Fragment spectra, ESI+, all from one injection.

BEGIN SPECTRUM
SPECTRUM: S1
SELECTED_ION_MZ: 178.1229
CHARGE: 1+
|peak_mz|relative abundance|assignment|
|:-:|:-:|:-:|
|178.1226|999|precursor|
|119.0491|632|C8H7O+ (loss of C3H9N)|
|91.0543|178|C7H7+ (loss of C4H9NO)|
|58.0657|159|C3H8N+|
|54.8986|63||
|65.0572|61||
END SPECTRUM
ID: Composition C11H16NO+; not identified further. It comes off at 515 s.
Possible structures for C11H16NO [M]+ (probability): 0.34 (3-formylphenyl)methyl-trimethylazanium, C[N+](C)(C)Cc1cccc(C=O)c1 | 0.27 (2-formylphenyl)methyl-trimethylazanium, C[N+](C)(C)Cc1ccccc1C=O | 0.16 trimethyl(phenacyl)azanium, C[N+](C)(C)CC(=O)c1ccccc1 | 0.04 (4-formylphenyl)methyl-trimethylazanium, C[N+](C)(C)Cc1ccc(C=O)cc1 | 0.19 not listed

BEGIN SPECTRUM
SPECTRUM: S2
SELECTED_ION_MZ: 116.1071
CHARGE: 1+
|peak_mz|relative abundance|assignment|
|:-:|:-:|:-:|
|116.1070|999|precursor|
|74.0967|979|C4H12N+ (loss of C2H2O)|
|74.0604|89|C3H8NO+ (loss of C3H6)|
|70.0653|61|C4H8N+ (loss of C2H6O)|
|72.0812|55|C4H10N+ (loss of C2H4O)|
|88.0757|44|C4H10NO+ (loss of C2H4)|
END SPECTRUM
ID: Composition C6H14NO+; not identified further. Likely class: Carboxylic acids and derivatives. It comes off at 536 s.

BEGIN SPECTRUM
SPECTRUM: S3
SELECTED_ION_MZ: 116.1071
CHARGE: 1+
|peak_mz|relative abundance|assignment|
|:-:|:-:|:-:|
|74.0967|999|C4H12N+ (loss of C2H2O)|
|116.1070|939|precursor|
|74.0603|82|C3H8NO+ (loss of C3H6)|
|70.0655|54|C4H8N+ (loss of C2H6O)|
END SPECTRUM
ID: Composition C6H14NO+; not identified further. It comes off at 558 s.

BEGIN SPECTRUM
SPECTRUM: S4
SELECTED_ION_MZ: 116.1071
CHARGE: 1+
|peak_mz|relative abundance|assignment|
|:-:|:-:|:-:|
|74.0967|999|C4H12N+ (loss of C2H2O)|
|116.1071|963|precursor|
|74.0604|79|C3H8NO+ (loss of C3H6)|
|113.0381|55||
END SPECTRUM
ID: Composition C6H14NO+; not identified further. Likely class: Carboxylic acids and derivatives. It comes off at 613 s.

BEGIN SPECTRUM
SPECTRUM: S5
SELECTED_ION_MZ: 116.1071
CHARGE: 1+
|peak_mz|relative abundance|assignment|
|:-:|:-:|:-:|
|74.0967|999|C4H12N+ (loss of C2H2O)|
|116.1070|860|precursor|
|74.0602|88|C3H8NO+ (loss of C3H6)|
END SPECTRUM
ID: Composition C6H14NO+; not identified further. Likely class: Carboxylic acids and derivatives. It comes off at 661 s.

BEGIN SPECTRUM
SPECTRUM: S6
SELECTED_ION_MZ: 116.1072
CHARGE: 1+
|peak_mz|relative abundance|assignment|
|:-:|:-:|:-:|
|74.0968|999|C4H12N+ (loss of C2H2O)|
|116.1070|904|precursor|
|74.0604|51|C3H8NO+ (loss of C3H6)|
END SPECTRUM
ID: Composition C6H14NO+; not identified further. It comes off at 702 s.

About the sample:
MS platform: Q Exactive
Method: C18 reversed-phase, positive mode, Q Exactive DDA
Run type: blank
Project: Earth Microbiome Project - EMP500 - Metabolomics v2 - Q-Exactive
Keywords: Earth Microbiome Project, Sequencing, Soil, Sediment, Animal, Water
